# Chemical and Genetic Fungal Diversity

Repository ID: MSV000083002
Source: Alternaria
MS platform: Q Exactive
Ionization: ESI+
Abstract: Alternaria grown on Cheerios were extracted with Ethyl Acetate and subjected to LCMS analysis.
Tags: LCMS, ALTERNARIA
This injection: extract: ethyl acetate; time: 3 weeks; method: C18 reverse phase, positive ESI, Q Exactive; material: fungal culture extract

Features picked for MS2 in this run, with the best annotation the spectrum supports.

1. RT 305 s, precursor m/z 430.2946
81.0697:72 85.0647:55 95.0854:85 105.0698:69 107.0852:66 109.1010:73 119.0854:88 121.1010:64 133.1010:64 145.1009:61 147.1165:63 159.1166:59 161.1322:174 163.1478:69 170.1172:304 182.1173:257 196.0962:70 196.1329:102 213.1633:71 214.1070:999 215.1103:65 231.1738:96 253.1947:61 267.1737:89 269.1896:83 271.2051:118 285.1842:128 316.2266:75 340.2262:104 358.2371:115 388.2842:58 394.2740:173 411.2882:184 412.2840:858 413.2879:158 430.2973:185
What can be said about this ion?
Level 3: C26H39NO4 | [M+H]+ | CCC(C)c1c(O)c(C(=O)C2C3C(C)CC(C)CC3C=CC2C2(C)OC2C)c(O)n1C or isomer.
Fragment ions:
- 430.2973 precursor
- 412.2840 C26H38NO3+ (loss of H2O)
- 394.2740 C26H36NO2+ (loss of 2 H2O)
- 388.2842 C24H38NO3+ (loss of C2H2O)
- 358.2371 C22H32NO3+ (loss of C4H8O)
- 340.2262 C22H30NO2+ (loss of C4H10O2)
- 316.2266 C20H30NO2+ (loss of C6H10O2)
- 285.1842 C19H25O2+ (loss of C7H15NO2)
- 231.1738 C16H23O+ (loss of C10H17NO3)
- 214.1070 C10H16NO4+
- 213.1633 C16H21+
- 196.1329 C11H18NO2+
- 196.0962 C10H14NO3+
- 182.1173 C10H16NO2+
- 170.1172 C9H16NO2+
- 163.1478 C12H19+
- 161.1322 C12H17+
- 159.1166 C12H15+
- 147.1165 C11H15+
- 145.1009 C11H13+
- 121.1010 C9H13+
- 119.0854 C9H11+
- 109.1010 C8H13+
- 107.0852 C8H11+
- 105.0698 C8H9+
- 95.0854 C7H11+
- 81.0697 C6H9+

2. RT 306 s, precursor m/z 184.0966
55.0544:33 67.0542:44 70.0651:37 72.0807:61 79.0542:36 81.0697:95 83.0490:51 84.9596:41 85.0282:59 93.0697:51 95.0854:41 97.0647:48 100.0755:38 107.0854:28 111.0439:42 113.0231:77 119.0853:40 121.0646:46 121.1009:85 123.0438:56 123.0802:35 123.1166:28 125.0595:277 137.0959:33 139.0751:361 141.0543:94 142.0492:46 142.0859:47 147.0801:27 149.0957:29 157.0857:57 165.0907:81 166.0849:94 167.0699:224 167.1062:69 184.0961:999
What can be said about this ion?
Ion formula C9H14NO3+; adduct and structure open. Confidence 1.00.
Fragment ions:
- 184.0961 precursor
- 167.0699 C9H11O3+ (loss of NH3)
- 157.0857 C8H13O3+ (loss of HCN)
- 142.0859 C7H12NO2+ (loss of C2H2O)
- 142.0492 C6H8NO3+ (loss of C3H6)
- 141.0543 C7H9O3+ (loss of C2H5N)
- 139.0751 C8H11O2+ (loss of CH3NO)
- 125.0595 C7H9O2+ (loss of C2H5NO)
- 123.0802 C8H11O+ (loss of CH3NO2)
- 123.0438 C7H7O2+ (loss of C2H7NO)
- 121.0646 C8H9O+ (loss of CH5NO2)
- 113.0231 C5H5O3+ (loss of C4H9N)
- 111.0439 C6H7O2+ (loss of C3H7NO)
- 107.0854 C8H11+ (loss of CH3NO3)
- 100.0755 C5H10NO+ (loss of C4H4O2)
- 97.0647 C6H9O+ (loss of C3H5NO2)
- 95.0854 C7H11+ (loss of C2H3NO3)
- 93.0697 C7H9+ (loss of C2H5NO3)
- 85.0282 C4H5O2+ (loss of C5H9NO)
- 83.0490 C5H7O+ (loss of C4H7NO2)
- 81.0697 C6H9+ (loss of C3H5NO3)
- 79.0542 C6H7+ (loss of C3H7NO3)
- 72.0807 C4H10N+ (loss of C5H4O3)
- 70.0651 C4H8N+ (loss of C5H6O3)
- 67.0542 C5H7+ (loss of C4H7NO3)
- 55.0544 C4H7+ (loss of C5H7NO3)

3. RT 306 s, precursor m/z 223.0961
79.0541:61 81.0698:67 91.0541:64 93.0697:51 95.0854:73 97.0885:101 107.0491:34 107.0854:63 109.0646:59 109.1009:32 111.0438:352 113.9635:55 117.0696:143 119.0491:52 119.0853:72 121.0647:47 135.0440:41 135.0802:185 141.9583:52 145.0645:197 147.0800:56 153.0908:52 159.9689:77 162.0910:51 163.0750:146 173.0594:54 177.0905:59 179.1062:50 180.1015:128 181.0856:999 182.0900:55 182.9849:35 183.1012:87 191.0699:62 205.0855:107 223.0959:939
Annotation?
Ion formula C12H15O4+; adduct and structure open. Confidence 1.00.
Fragment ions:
- 223.0959 precursor
- 205.0855 C12H13O3+ (loss of H2O)
- 191.0699 C11H11O3+ (loss of CH4O)
- 181.0856 C10H13O3+ (loss of C2H2O)
- 179.1062 C11H15O2+ (loss of CO2)
- 177.0905 C11H13O2+ (loss of CH2O2)
- 173.0594 C11H9O2+ (loss of CH6O2)
- 163.0750 C10H11O2+ (loss of C2H4O2)
- 153.0908 C9H13O2+ (loss of C3H2O2)
- 147.0800 C10H11O+ (loss of C2H4O3)
- 145.0645 C10H9O+ (loss of C2H6O3)
- 135.0802 C9H11O+ (loss of C3H4O3)
- 135.0440 C8H7O2+ (loss of C4H8O2)
- 121.0647 C8H9O+ (loss of C4H6O3)
- 119.0853 C9H11+ (loss of C3H4O4)
- 119.0491 C8H7O+ (loss of C4H8O3)
- 117.0696 C9H9+ (loss of C3H6O4)
- 111.0438 C6H7O2+ (loss of C6H8O2)
- 109.0646 C7H9O+ (loss of C5H6O3)
- 107.0854 C8H11+ (loss of C4H4O4)
- 95.0854 C7H11+ (loss of C5H4O4)
- 93.0697 C7H9+ (loss of C5H6O4)
- 91.0541 C7H7+ (loss of C5H8O4)
- 81.0698 C6H9+ (loss of C6H6O4)
- 79.0541 C6H7+ (loss of C6H8O4)

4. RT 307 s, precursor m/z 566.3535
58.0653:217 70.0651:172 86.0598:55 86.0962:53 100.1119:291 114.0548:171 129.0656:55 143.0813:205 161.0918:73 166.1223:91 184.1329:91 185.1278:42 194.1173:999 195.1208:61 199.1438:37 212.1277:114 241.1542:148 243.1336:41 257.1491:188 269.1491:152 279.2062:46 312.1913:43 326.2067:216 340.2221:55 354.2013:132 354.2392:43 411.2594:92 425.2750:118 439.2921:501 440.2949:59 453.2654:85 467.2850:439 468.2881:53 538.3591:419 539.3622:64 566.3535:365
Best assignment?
Ion formula C28H48N5O7+; adduct and structure open. Confidence 1.00.
Fragment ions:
- 566.3535 precursor
- 538.3591 C27H48N5O6+ (loss of CO)
- 467.2850 C23H39N4O6+ (loss of C5H9NO)
- 425.2750 C21H37N4O5+ (loss of C7H11NO2)
- 411.2594 C20H35N4O5+ (loss of C8H13NO2)
- 354.2013 C17H28N3O5+
- 340.2221 C17H30N3O4+
- 326.2067 C16H28N3O4+
- 312.1913 C15H26N3O4+
- 279.2062 C16H27N2O2+
- 269.1491 C13H21N2O4+
- 257.1491 C12H21N2O4+
- 243.1336 C11H19N2O4+
- 241.1542 C12H21N2O3+
- 212.1277 C11H18NO3+
- 194.1173 C11H16NO2+
- 185.1278 C9H17N2O2+
- 184.1329 C10H18NO2+
- 166.1223 C10H16NO+
- 161.0918 C6H13N2O3+
- 143.0813 C6H11N2O2+
- 129.0656 C5H9N2O2+
- 114.0548 C5H8NO2+
- 100.1119 C6H14N+
- 86.0962 C5H12N+
- 86.0598 C4H8NO+
- 70.0651 C4H8N+
- 58.0653 C3H8N+

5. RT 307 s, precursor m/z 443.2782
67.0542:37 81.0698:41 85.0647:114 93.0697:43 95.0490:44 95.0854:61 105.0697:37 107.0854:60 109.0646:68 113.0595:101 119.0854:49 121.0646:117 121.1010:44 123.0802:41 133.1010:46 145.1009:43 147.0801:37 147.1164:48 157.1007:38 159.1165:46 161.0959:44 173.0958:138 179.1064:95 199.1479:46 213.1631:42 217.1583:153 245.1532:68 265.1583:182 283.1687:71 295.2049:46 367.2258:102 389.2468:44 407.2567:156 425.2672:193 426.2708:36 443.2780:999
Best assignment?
Ion formula C27H39O5+; adduct and structure open. Confidence 1.00.
Fragment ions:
- 443.2780 precursor
- 425.2672 C27H37O4+ (loss of H2O)
- 407.2567 C27H35O3+ (loss of 2 H2O)
- 389.2468 C27H33O2+ (loss of 3 H2O)
- 367.2258 C24H31O3+ (loss of C3H8O2)
- 295.2049 C21H27O+ (loss of C6H12O4)
- 283.1687 C19H23O2+ (loss of C8H16O3)
- 265.1583 C19H21O+ (loss of C8H18O4)
- 245.1532 C16H21O2+ (loss of C11H18O3)
- 217.1583 C15H21O+
- 213.1631 C16H21+
- 199.1479 C15H19+
- 179.1064 C11H15O2+
- 173.0958 C12H13O+
- 161.0959 C11H13O+
- 159.1165 C12H15+
- 157.1007 C12H13+
- 147.1164 C11H15+
- 147.0801 C10H11O+
- 145.1009 C11H13+
- 133.1010 C10H13+
- 123.0802 C8H11O+
- 121.1010 C9H13+
- 121.0646 C8H9O+
- 119.0854 C9H11+
- 113.0595 C6H9O2+
- 109.0646 C7H9O+
- 107.0854 C8H11+
- 105.0697 C8H9+
- 95.0854 C7H11+
- 95.0490 C6H7O+
- 93.0697 C7H9+
- 85.0647 C5H9O+
- 81.0698 C6H9+
- 67.0542 C5H7+

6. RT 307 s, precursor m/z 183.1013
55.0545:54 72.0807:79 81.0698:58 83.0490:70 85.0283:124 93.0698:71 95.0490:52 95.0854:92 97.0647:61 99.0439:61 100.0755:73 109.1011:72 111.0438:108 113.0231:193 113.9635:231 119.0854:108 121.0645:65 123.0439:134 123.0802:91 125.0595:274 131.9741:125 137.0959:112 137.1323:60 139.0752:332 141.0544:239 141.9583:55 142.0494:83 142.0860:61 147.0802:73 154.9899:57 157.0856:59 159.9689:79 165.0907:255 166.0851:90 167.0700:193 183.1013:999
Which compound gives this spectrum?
Level 4: C10H15O3+.
Fragment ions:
- 183.1013 precursor
- 167.0700 C9H11O3+ (loss of CH4)
- 165.0907 C10H13O2+ (loss of H2O)
- 157.0856 C8H13O3+ (loss of C2H2)
- 147.0802 C10H11O+ (loss of 2 H2O)
- 141.0544 C7H9O3+ (loss of C3H6)
- 139.0752 C8H11O2+ (loss of C2H4O)
- 137.0959 C9H13O+ (loss of CH2O2)
- 125.0595 C7H9O2+ (loss of C3H6O)
- 123.0802 C8H11O+ (loss of C2H4O2)
- 123.0439 C7H7O2+ (loss of C3H8O)
- 121.0645 C8H9O+ (loss of C2H6O2)
- 119.0854 C9H11+ (loss of CH2O2 + H2O)
- 113.0231 C5H5O3+ (loss of C5H10)
- 111.0438 C6H7O2+ (loss of C4H8O)
- 109.1011 C8H13+ (loss of C2H2O3)
- 99.0439 C5H7O2+ (loss of C5H8O)
- 97.0647 C6H9O+ (loss of C4H6O2)
- 95.0854 C7H11+ (loss of C3H4O3)
- 95.0490 C6H7O+ (loss of C4H8O2)
- 93.0698 C7H9+ (loss of C3H6O3)
- 85.0283 C4H5O2+ (loss of C6H10O)
- 83.0490 C5H7O+ (loss of C5H8O2)
- 81.0698 C6H9+ (loss of C4H6O3)
- 55.0545 C4H7+ (loss of C6H8O3)

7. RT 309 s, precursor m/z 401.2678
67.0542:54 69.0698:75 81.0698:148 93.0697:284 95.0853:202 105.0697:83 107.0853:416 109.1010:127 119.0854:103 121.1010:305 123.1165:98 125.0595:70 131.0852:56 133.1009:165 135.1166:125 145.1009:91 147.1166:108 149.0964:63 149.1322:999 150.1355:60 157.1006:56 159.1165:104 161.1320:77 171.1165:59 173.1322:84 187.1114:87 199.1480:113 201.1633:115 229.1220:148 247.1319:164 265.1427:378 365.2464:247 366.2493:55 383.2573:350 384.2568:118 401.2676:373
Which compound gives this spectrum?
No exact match. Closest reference: terpestacin, CC1=CCC2(C)C(=O)C(O)=C(C(C)CO)C2CC=C(C)C(O)CCC(C)=CCC1 ([M+H-H2O]+ 385.2737), shifted by +15.9949 (+O). That gives C25H37O4+. The scaffold is a hypothesis.
Fragment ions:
- 401.2676 precursor
- 383.2573 C25H35O3+ (loss of H2O)
- 365.2464 C25H33O2+ (loss of 2 H2O)
- 247.1319 C15H19O3+ (loss of C10H18O)
- 229.1220 C15H17O2+ (loss of C10H20O2)
- 201.1633 C15H21+
- 173.1322 C13H17+
- 161.1320 C12H17+
- 159.1165 C12H15+
- 157.1006 C12H13+
- 149.1322 C11H17+
- 149.0964 C10H13O+
- 147.1166 C11H15+
- 145.1009 C11H13+
- 135.1166 C10H15+
- 133.1009 C10H13+
- 123.1165 C9H15+
- 121.1010 C9H13+
- 119.0854 C9H11+
- 109.1010 C8H13+
- 107.0853 C8H11+
- 105.0697 C8H9+
- 95.0853 C7H11+
- 93.0697 C7H9+
- 81.0698 C6H9+

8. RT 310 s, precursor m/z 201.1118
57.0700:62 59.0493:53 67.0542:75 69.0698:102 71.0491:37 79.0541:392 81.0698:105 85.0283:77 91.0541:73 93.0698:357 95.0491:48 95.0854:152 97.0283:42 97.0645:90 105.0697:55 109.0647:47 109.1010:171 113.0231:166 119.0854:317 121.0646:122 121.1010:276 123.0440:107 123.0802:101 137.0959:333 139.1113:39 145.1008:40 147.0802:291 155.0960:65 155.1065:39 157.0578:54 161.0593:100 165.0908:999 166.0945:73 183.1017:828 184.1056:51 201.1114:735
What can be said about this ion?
Ion formula C10H17O4+; adduct and structure open. Confidence 1.00.
Fragment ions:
- 201.1114 precursor
- 183.1017 C10H15O3+ (loss of H2O)
- 165.0908 C10H13O2+ (loss of 2 H2O)
- 147.0802 C10H11O+ (loss of 3 H2O)
- 137.0959 C9H13O+ (loss of CH2O2 + H2O)
- 123.0802 C8H11O+ (loss of C2H6O3)
- 123.0440 C7H7O2+ (loss of C3H10O2)
- 121.1010 C9H13+ (loss of CH4O4)
- 121.0646 C8H9O+ (loss of C2H8O3)
- 119.0854 C9H11+ (loss of CH6O4)
- 113.0231 C5H5O3+ (loss of C5H12O)
- 109.1010 C8H13+ (loss of C2H4O4)
- 109.0647 C7H9O+ (loss of C3H8O3)
- 105.0697 C8H9+ (loss of C2H8O4)
- 97.0645 C6H9O+ (loss of C4H8O3)
- 97.0283 C5H5O2+ (loss of C5H12O2)
- 95.0854 C7H11+ (loss of C3H6O4)
- 95.0491 C6H7O+ (loss of C4H10O3)
- 93.0698 C7H9+ (loss of C3H8O4)
- 91.0541 C7H7+ (loss of C3H10O4)
- 85.0283 C4H5O2+ (loss of C6H12O2)
- 81.0698 C6H9+ (loss of C4H8O4)
- 79.0541 C6H7+ (loss of C4H10O4)
- 69.0698 C5H9+ (loss of C5H8O4)
- 67.0542 C5H7+ (loss of C5H10O4)
- 59.0493 C3H7O+ (loss of C7H10O3)
- 57.0700 C4H9+ (loss of C6H8O4)

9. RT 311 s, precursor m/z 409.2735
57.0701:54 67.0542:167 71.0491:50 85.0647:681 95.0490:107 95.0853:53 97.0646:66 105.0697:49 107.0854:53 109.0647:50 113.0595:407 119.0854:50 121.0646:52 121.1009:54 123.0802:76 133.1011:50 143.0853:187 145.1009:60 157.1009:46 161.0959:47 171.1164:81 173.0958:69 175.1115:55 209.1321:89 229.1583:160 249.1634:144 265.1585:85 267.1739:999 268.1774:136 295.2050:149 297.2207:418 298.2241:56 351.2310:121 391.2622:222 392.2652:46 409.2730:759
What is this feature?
Tentative composition C27H37O3+. Confidence 0.55.
Fragment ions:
- 409.2730 precursor
- 391.2622 C27H35O2+ (loss of H2O)
- 351.2310 C24H31O2+ (loss of C3H6O)
- 297.2207 C21H29O+ (loss of C6H8O2)
- 295.2050 C21H27O+ (loss of C6H10O2)
- 267.1739 C19H23O+ (loss of C8H14O2)
- 265.1585 C19H21O+ (loss of C8H16O2)
- 249.1634 C19H21+ (loss of C8H16O3)
- 229.1583 C16H21O+ (loss of C11H16O2)
- 209.1321 C16H17+
- 175.1115 C12H15O+
- 173.0958 C12H13O+
- 171.1164 C13H15+
- 161.0959 C11H13O+
- 157.1009 C12H13+
- 145.1009 C11H13+
- 143.0853 C11H11+
- 133.1011 C10H13+
- 123.0802 C8H11O+
- 121.1009 C9H13+
- 121.0646 C8H9O+
- 119.0854 C9H11+
- 113.0595 C6H9O2+
- 109.0647 C7H9O+
- 107.0854 C8H11+
- 105.0697 C8H9+
- 97.0646 C6H9O+
- 95.0853 C7H11+
- 95.0490 C6H7O+
- 85.0647 C5H9O+
- 71.0491 C4H7O+
- 67.0542 C5H7+
- 57.0701 C4H9+

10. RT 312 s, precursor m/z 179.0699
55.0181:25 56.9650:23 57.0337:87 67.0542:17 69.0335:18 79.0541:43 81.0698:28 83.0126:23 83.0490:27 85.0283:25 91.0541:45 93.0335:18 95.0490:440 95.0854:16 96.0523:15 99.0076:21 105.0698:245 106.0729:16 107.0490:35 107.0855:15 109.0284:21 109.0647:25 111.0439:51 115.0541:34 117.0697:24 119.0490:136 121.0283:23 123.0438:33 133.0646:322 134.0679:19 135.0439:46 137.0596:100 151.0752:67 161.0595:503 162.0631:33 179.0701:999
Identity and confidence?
Likely formula C10H10O3 ([M+H]+, ion C10H11O3+). Confidence 0.86.
Fragment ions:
- 179.0701 precursor
- 161.0595 C10H9O2+ (loss of H2O)
- 151.0752 C9H11O2+ (loss of CO)
- 137.0596 C8H9O2+ (loss of C2H2O)
- 135.0439 C8H7O2+ (loss of C2H4O)
- 133.0646 C9H9O+ (loss of CH2O2)
- 123.0438 C7H7O2+ (loss of C3H4O)
- 121.0283 C7H5O2+ (loss of C3H6O)
- 119.0490 C8H7O+ (loss of C2H4O2)
- 117.0697 C9H9+ (loss of CH2O3)
- 115.0541 C9H7+ (loss of CH2O2 + H2O)
- 111.0439 C6H7O2+ (loss of C4H4O)
- 109.0647 C7H9O+ (loss of C3H2O2)
- 109.0284 C6H5O2+ (loss of C4H6O)
- 107.0490 C7H7O+ (loss of C3H4O2)
- 105.0698 C8H9+ (loss of C2H2O3)
- 99.0076 C4H3O3+ (loss of C6H8)
- 95.0490 C6H7O+ (loss of C4H4O2)
- 91.0541 C7H7+ (loss of C3H4O3)
- 85.0283 C4H5O2+ (loss of C6H6O)
- 83.0490 C5H7O+ (loss of C5H4O2)
- 83.0126 C4H3O2+ (loss of C6H8O)
- 81.0698 C6H9+ (loss of C4H2O3)
- 79.0541 C6H7+ (loss of C4H4O3)
- 57.0337 C3H5O+ (loss of C7H6O2)
- 55.0181 C3H3O+ (loss of C7H8O2)

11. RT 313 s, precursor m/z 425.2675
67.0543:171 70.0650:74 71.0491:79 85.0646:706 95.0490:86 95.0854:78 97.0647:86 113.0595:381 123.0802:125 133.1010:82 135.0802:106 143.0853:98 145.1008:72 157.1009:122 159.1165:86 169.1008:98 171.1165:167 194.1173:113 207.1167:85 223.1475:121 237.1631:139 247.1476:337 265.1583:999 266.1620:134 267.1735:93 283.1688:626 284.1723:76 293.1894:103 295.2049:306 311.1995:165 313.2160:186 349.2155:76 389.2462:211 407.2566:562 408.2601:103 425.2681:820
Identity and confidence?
Tentative composition C27H37O4+. Confidence 0.83.
Fragment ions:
- 425.2681 precursor
- 407.2566 C27H35O3+ (loss of H2O)
- 389.2462 C27H33O2+ (loss of 2 H2O)
- 349.2155 C24H29O2+ (loss of C3H8O2)
- 313.2160 C21H29O2+ (loss of C6H8O2)
- 311.1995 C21H27O2+ (loss of C6H10O2)
- 295.2049 C21H27O+ (loss of C6H10O3)
- 293.1894 C21H25O+ (loss of C6H12O3)
- 283.1688 C19H23O2+ (loss of C8H14O2)
- 267.1735 C19H23O+ (loss of C8H14O3)
- 265.1583 C19H21O+ (loss of C8H16O3)
- 247.1476 C19H19+ (loss of C8H18O4)
- 237.1631 C18H21+ (loss of C9H16O4)
- 223.1475 C17H19+
- 207.1167 C16H15+
- 171.1165 C13H15+
- 169.1008 C13H13+
- 159.1165 C12H15+
- 157.1009 C12H13+
- 145.1008 C11H13+
- 143.0853 C11H11+
- 135.0802 C9H11O+
- 133.1010 C10H13+
- 123.0802 C8H11O+
- 113.0595 C6H9O2+
- 97.0647 C6H9O+
- 95.0854 C7H11+
- 95.0490 C6H7O+
- 85.0646 C5H9O+
- 71.0491 C4H7O+
- 67.0543 C5H7+

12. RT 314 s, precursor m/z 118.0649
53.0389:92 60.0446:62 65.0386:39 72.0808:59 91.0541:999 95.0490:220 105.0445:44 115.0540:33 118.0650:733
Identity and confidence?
Ion formula C8H8N+; adduct and structure open. Confidence 1.00.
Fragment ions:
- 118.0650 precursor
- 91.0541 C7H7+ (loss of HCN)
- 53.0389 C4H5+ (loss of C4H3N)

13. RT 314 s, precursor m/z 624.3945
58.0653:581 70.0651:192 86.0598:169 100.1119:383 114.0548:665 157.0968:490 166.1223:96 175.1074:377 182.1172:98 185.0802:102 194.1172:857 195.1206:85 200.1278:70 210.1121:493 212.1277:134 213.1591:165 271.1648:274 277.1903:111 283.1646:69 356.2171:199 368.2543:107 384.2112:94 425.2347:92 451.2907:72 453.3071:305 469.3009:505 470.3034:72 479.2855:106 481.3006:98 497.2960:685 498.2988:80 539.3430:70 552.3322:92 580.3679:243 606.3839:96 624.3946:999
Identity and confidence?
Likely formula C31H53N5O8 ([M+H]+, ion C31H54N5O8+). Confidence 0.99.
Fragment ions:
- 624.3946 precursor
- 606.3839 C31H52N5O7+ (loss of H2O)
- 580.3679 C29H50N5O7+ (loss of C2H4O)
- 539.3430 C27H47N4O7+ (loss of C4H7NO)
- 497.2960 C24H41N4O7+ (loss of C7H13NO)
- 481.3006 C24H41N4O6+ (loss of C7H13NO2)
- 479.2855 C24H39N4O6+ (loss of C7H15NO2)
- 469.3009 C23H41N4O6+ (loss of C8H13NO2)
- 453.3071 C23H41N4O5+ (loss of C8H13NO3)
- 451.2907 C23H39N4O5+ (loss of C8H15NO3)
- 384.2112 C18H30N3O6+
- 368.2543 C19H34N3O4+
- 356.2171 C17H30N3O5+
- 283.1646 C14H23N2O4+
- 277.1903 C16H25N2O2+
- 271.1648 C13H23N2O4+
- 213.1591 C11H21N2O2+
- 212.1277 C11H18NO3+
- 210.1121 C11H16NO3+
- 200.1278 C10H18NO3+
- 194.1172 C11H16NO2+
- 185.0802 C9H13O4+
- 182.1172 C10H16NO2+
- 175.1074 C7H15N2O3+
- 166.1223 C10H16NO+
- 157.0968 C7H13N2O2+
- 114.0548 C5H8NO2+
- 100.1119 C6H14N+
- 86.0598 C4H8NO+
- 70.0651 C4H8N+
- 58.0653 C3H8N+

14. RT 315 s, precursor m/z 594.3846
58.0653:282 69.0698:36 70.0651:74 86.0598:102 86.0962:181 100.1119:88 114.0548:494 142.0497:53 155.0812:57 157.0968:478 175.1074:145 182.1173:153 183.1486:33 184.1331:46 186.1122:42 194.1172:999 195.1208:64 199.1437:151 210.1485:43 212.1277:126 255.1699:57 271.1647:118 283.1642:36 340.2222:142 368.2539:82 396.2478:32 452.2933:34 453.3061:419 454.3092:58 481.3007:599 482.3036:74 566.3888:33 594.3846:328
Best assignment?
Likely formula C30H51N5O7 ([M+H]+, ion C30H52N5O7+). Confidence 0.97.
Fragment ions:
- 594.3846 precursor
- 481.3007 C24H41N4O6+ (loss of C6H11NO)
- 453.3061 C23H41N4O5+ (loss of C7H11NO2)
- 368.2539 C19H34N3O4+
- 340.2222 C17H30N3O4+
- 271.1647 C13H23N2O4+
- 255.1699 C13H23N2O3+
- 212.1277 C11H18NO3+
- 210.1485 C12H20NO2+
- 199.1437 C10H19N2O2+
- 194.1172 C11H16NO2+
- 186.1122 C9H16NO3+
- 184.1331 C10H18NO2+
- 182.1173 C10H16NO2+
- 175.1074 C7H15N2O3+
- 157.0968 C7H13N2O2+
- 155.0812 C7H11N2O2+
- 142.0497 C6H8NO3+
- 114.0548 C5H8NO2+
- 100.1119 C6H14N+
- 86.0962 C5H12N+
- 86.0598 C4H8NO+
- 70.0651 C4H8N+
- 58.0653 C3H8N+
Structure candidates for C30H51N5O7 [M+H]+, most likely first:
- Destruxin B, CCC(C)C1N=C(O)C2CCCN2C(=O)C(CC(C)C)OC(=O)CCN=C(O)C(C)N(C)C(=O)C(C(C)C)N(C)C1=O: 30%
- Bursaphelocide-B, CCC(C)C1N=C(O)C2CCCN2C(=O)C(C(C)CC)OC(=O)CCN=C(O)C(C)N(C)C(=O)C(C(C)C)N(C)C1=O: 5%
- CCC(C)C1OC(=O)CCNC(=O)C(C)N(C)C(=O)C(C(C)C)N(C)C(=O)C(CC(C)C)NC(=O)C2CCCN2C1=O: 3%
- something else: 62%

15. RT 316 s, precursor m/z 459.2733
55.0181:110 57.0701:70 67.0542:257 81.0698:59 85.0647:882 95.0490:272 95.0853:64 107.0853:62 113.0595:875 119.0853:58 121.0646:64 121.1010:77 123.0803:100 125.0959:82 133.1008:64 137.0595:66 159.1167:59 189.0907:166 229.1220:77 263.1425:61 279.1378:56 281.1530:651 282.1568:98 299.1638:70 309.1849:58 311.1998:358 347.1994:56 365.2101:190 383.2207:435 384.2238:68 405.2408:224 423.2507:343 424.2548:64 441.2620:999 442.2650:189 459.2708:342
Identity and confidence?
Ion formula C27H39O6+; adduct and structure open. Confidence 1.00.
Fragment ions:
- 459.2708 precursor
- 441.2620 C27H37O5+ (loss of H2O)
- 405.2408 C27H33O3+ (loss of 3 H2O)
- 383.2207 C24H31O4+ (loss of C3H8O2)
- 365.2101 C24H29O3+ (loss of C3H10O3)
- 347.1994 C24H27O2+ (loss of C3H12O4)
- 311.1998 C21H27O2+ (loss of C6H12O4)
- 309.1849 C21H25O2+ (loss of C6H14O4)
- 299.1638 C19H23O3+ (loss of C8H16O3)
- 281.1530 C19H21O2+ (loss of C8H18O4)
- 229.1220 C15H17O2+
- 189.0907 C12H13O2+
- 159.1167 C12H15+
- 137.0595 C8H9O2+
- 133.1008 C10H13+
- 125.0959 C8H13O+
- 123.0803 C8H11O+
- 121.1010 C9H13+
- 121.0646 C8H9O+
- 119.0853 C9H11+
- 113.0595 C6H9O2+
- 107.0853 C8H11+
- 95.0853 C7H11+
- 95.0490 C6H7O+
- 85.0647 C5H9O+
- 81.0698 C6H9+
- 67.0542 C5H7+
- 57.0701 C4H9+
- 55.0181 C3H3O+

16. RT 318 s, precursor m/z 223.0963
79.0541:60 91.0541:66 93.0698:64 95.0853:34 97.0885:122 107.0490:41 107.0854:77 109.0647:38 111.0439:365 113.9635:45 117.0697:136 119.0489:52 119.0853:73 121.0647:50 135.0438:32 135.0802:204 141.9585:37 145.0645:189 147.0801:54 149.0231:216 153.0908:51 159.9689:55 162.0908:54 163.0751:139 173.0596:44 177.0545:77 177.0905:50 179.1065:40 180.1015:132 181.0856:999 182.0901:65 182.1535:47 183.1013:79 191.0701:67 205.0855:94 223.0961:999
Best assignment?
Ion formula C12H15O4+; adduct and structure open. May be an in-source fragment. Confidence 1.00.
Fragment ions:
- 223.0961 precursor
- 205.0855 C12H13O3+ (loss of H2O)
- 191.0701 C11H11O3+ (loss of CH4O)
- 181.0856 C10H13O3+ (loss of C2H2O)
- 179.1065 C11H15O2+ (loss of CO2)
- 177.0905 C11H13O2+ (loss of CH2O2)
- 177.0545 C10H9O3+ (loss of C2H6O)
- 173.0596 C11H9O2+ (loss of CH6O2)
- 163.0751 C10H11O2+ (loss of C2H4O2)
- 153.0908 C9H13O2+ (loss of C3H2O2)
- 149.0231 C8H5O3+ (loss of C4H10O)
- 147.0801 C10H11O+ (loss of C2H4O3)
- 145.0645 C10H9O+ (loss of C2H6O3)
- 135.0802 C9H11O+ (loss of C3H4O3)
- 121.0647 C8H9O+ (loss of C4H6O3)
- 119.0853 C9H11+ (loss of C3H4O4)
- 119.0489 C8H7O+ (loss of C4H8O3)
- 117.0697 C9H9+ (loss of C3H6O4)
- 111.0439 C6H7O2+ (loss of C6H8O2)
- 107.0854 C8H11+ (loss of C4H4O4)
- 107.0490 C7H7O+ (loss of C5H8O3)
- 93.0698 C7H9+ (loss of C5H6O4)
- 91.0541 C7H7+ (loss of C5H8O4)
- 79.0541 C6H7+ (loss of C6H8O4)

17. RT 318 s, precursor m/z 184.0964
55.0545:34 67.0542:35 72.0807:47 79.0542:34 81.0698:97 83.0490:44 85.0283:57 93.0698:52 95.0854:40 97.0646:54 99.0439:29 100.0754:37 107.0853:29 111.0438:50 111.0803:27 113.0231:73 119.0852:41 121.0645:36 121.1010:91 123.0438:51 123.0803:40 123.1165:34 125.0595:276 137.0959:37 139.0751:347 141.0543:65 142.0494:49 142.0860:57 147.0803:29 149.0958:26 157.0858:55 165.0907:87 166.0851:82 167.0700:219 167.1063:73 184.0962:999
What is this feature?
Ion formula C9H14NO3+; adduct and structure open. Confidence 1.00.
Fragment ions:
- 184.0962 precursor
- 167.0700 C9H11O3+ (loss of NH3)
- 166.0851 C9H12NO2+ (loss of H2O)
- 157.0858 C8H13O3+ (loss of HCN)
- 142.0860 C7H12NO2+ (loss of C2H2O)
- 142.0494 C6H8NO3+ (loss of C3H6)
- 141.0543 C7H9O3+ (loss of C2H5N)
- 139.0751 C8H11O2+ (loss of CH3NO)
- 125.0595 C7H9O2+ (loss of C2H5NO)
- 123.0803 C8H11O+ (loss of CH3NO2)
- 123.0438 C7H7O2+ (loss of C2H7NO)
- 121.0645 C8H9O+ (loss of CH5NO2)
- 113.0231 C5H5O3+ (loss of C4H9N)
- 111.0803 C7H11O+ (loss of C2H3NO2)
- 111.0438 C6H7O2+ (loss of C3H7NO)
- 107.0853 C8H11+ (loss of CH3NO3)
- 100.0754 C5H10NO+ (loss of C4H4O2)
- 99.0439 C5H7O2+ (loss of C4H7NO)
- 97.0646 C6H9O+ (loss of C3H5NO2)
- 95.0854 C7H11+ (loss of C2H3NO3)
- 93.0698 C7H9+ (loss of C2H5NO3)
- 85.0283 C4H5O2+ (loss of C5H9NO)
- 83.0490 C5H7O+ (loss of C4H7NO2)
- 81.0698 C6H9+ (loss of C3H5NO3)
- 79.0542 C6H7+ (loss of C3H7NO3)
- 72.0807 C4H10N+ (loss of C5H4O3)
- 67.0542 C5H7+ (loss of C4H7NO3)
- 55.0545 C4H7+ (loss of C5H7NO3)

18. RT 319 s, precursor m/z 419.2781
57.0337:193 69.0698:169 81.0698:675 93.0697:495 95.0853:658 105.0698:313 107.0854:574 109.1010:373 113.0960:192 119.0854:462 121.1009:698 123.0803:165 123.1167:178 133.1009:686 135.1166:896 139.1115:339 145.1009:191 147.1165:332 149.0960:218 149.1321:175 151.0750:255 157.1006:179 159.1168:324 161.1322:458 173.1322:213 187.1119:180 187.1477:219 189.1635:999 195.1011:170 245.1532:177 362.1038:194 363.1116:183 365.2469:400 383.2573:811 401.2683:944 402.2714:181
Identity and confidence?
Likely formula C25H38O5 ([M+H]+, ion C25H39O5+). Confidence 0.86.
Fragment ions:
- 401.2683 C25H37O4+ (loss of H2O)
- 383.2573 C25H35O3+ (loss of 2 H2O)
- 365.2469 C25H33O2+ (loss of 3 H2O)
- 245.1532 C16H21O2+ (loss of C9H18O3)
- 195.1011 C11H15O3+
- 189.1635 C14H21+
- 187.1477 C14H19+
- 187.1119 C13H15O+
- 173.1322 C13H17+
- 161.1322 C12H17+
- 159.1168 C12H15+
- 157.1006 C12H13+
- 151.0750 C9H11O2+
- 149.1321 C11H17+
- 149.0960 C10H13O+
- 147.1165 C11H15+
- 145.1009 C11H13+
- 139.1115 C9H15O+
- 135.1166 C10H15+
- 133.1009 C10H13+
- 123.1167 C9H15+
- 123.0803 C8H11O+
- 121.1009 C9H13+
- 119.0854 C9H11+
- 113.0960 C7H13O+
- 109.1010 C8H13+
- 107.0854 C8H11+
- 105.0698 C8H9+
- 95.0853 C7H11+
- 93.0697 C7H9+
- 81.0698 C6H9+
- 69.0698 C5H9+
- 57.0337 C3H5O+
